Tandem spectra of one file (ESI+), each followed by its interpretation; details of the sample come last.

Scan(Spectrum="F1", PrecMz=313.1547, PrecursorCharge="1+", peaks=[(120.078, 100), (311.179, 69), (311.145, 11), (103.051, 8, "C3H7N2O2+"), (121.089, 5), (133.060, 5, "C4H9N2O3+"), (313.155, 5, "C18H21N2O3+ (precursor)"), (123.076, 5, "C3H11N2O3+"), (105.069, 4, "C8H9+"), (233.113, 4), (244.055, 4), (147.077, 4), (166.083, 4), (183.113, 4), (164.108, 4), (175.107, 4), (279.157, 4), (217.117, 4), (293.133, 3), (159.109, 3), (191.101, 3), (115.052, 3)])
ID: Ion C18H21N2O3+, likely [M+H]+ of C18H20N2O3; structure open. RT 3.1 min.
Candidates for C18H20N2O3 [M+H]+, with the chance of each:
Phe-Phe, NC(Cc1ccccc1)C(=O)NC(Cc1ccccc1)C(=O)O, p=35%
something else, p=65%

Scan(Spectrum="F2", PrecMz=575.1732, PrecursorCharge="1+", peaks=[(575.173, 100, "C26H32NaO13+ (precursor)"), (317.083, 53, "C11H18NaO9+"), (281.077, 12, "C15H14NaO4+"), (173.018, 7), (318.086, 6), (443.130, 6, "C21H24NaO9+"), (467.115, 4, "C19H24NaO12+"), (229.067, 3, "C8H14NaO6+"), (185.043, 2, "C6H10NaO5+"), (282.081, 2), (531.185, 2, "C25H32NaO11+"), (256.090, 2), (573.263, 2), (532.183, 2), (573.320, 2), (207.100, 2), (179.111, 2), (319.083, 2)])
ID: Ion C26H32NaO13+, likely [M+Na]+ of C26H32O13; structure open. RT 3.6 min.

Scan(Spectrum="F3", PrecMz=522.2822, PrecursorCharge="1+", peaks=[(337.273, 100, "C21H37O3+"), (338.276, 27), (147.117, 13, "C11H15+"), (173.018, 8), (263.238, 8, "C18H31O+"), (135.118, 7), (335.220, 7, "C20H31O4+"), (339.289, 7, "C21H39O3+"), (187.148, 7, "C14H19+"), (247.076, 6, "C17H11O2+"), (133.102, 6), (194.124, 6), (350.268, 6, "C21H36NO3+"), (203.174, 6), (287.200, 6, "C19H27O2+"), (199.142, 5), (314.136, 5, "C11H25NO7P+"), (481.322, 5), (231.106, 5), (149.088, 5), (185.092, 5), (105.067, 4)])
ID: Composition C24H45NO9P+; not identified further. RT 5.6 min.

Scan(Spectrum="F4", PrecMz=478.2914, PrecursorCharge="1+", peaks=[(337.272, 100, "C21H37O3+"), (338.276, 32), (306.276, 24), (168.064, 12), (301.172, 11), (157.100, 10), (149.094, 9), (149.127, 8), (95.083, 8), (121.099, 7), (123.119, 7), (140.066, 7), (107.082, 7), (223.180, 7), (269.150, 7), (124.932, 6), (215.147, 6), (173.127, 6), (120.084, 6), (283.164, 6), (109.095, 6), (97.098, 6)])
ID: Level 3: LPE 18:2 | C23H44NO7P | [M+H]+. RT 5.7 min.

Scan(Spectrum="F5", PrecMz=519.3431, PrecursorCharge="1+", peaks=[(459.322, 100, "C30H44NaO2+"), (519.344, 72, "C32H48NaO4+ (precursor)"), (460.327, 30), (461.330, 8), (516.373, 4), (147.109, 3), (477.322, 3)])
ID: Composition C32H48NaO4+; not identified further. Another ion of the same compound would help confirm this. RT 8.0 min.

Scan(Spectrum="F6", PrecMz=663.4516, PrecursorCharge="1+", peaks=[(495.266, 100, "C30H40O4P+"), (551.326, 52, "C34H48O4P+"), (496.266, 28), (439.201, 27, "C26H32O4P+"), (607.388, 19, "C38H56O4P+"), (552.329, 18), (383.137, 10), (497.269, 8), (440.211, 8), (663.452, 6, "C42H64O4P+ (precursor)"), (608.394, 6), (384.142, 4)])
ID: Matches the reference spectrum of Tris(2,4-di-tert-butylphenyl)phosphate. Formula C42H63O4P, ion [M+H]+, structure CC(C)(C)c1ccc(OP(=O)(Oc2ccc(C(C)(C)C)cc2C(C)(C)C)Oc2ccc(C(C)(C)C)cc2C(C)(C)C)c(C(C)(C)C)c1. RT 10.3 min.

Scan(Spectrum="F7", PrecMz=714.5063, PrecursorCharge="1+", peaks=[(573.486, 100, "C37H65O4+"), (574.487, 35), (437.198, 18), (459.187, 14), (124.932, 13), (239.231, 13), (575.495, 13), (615.488, 12, "C38H65NO5+•"), (135.115, 12), (109.097, 9), (304.261, 9), (95.082, 9), (161.126, 8), (282.278, 8, "C18H36NO+"), (313.271, 7), (261.218, 7), (264.263, 6), (460.182, 6), (619.469, 6, "C34H68O7P+"), (335.253, 6), (617.449, 5), (134.101, 5)])
ID: Level 3: PE 34:3 | C39H72NO8P | [M+H]+. RT 12.2 min.

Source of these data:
Source: Atta texana
MS platform: maXis
Sample metadata: material: fungus garden; extract: dichloromethane-methanol (2:1); method: C18 reversed phase LC, maXis Q-TOF, ESI positive; setting: fungus garden layer A
Study: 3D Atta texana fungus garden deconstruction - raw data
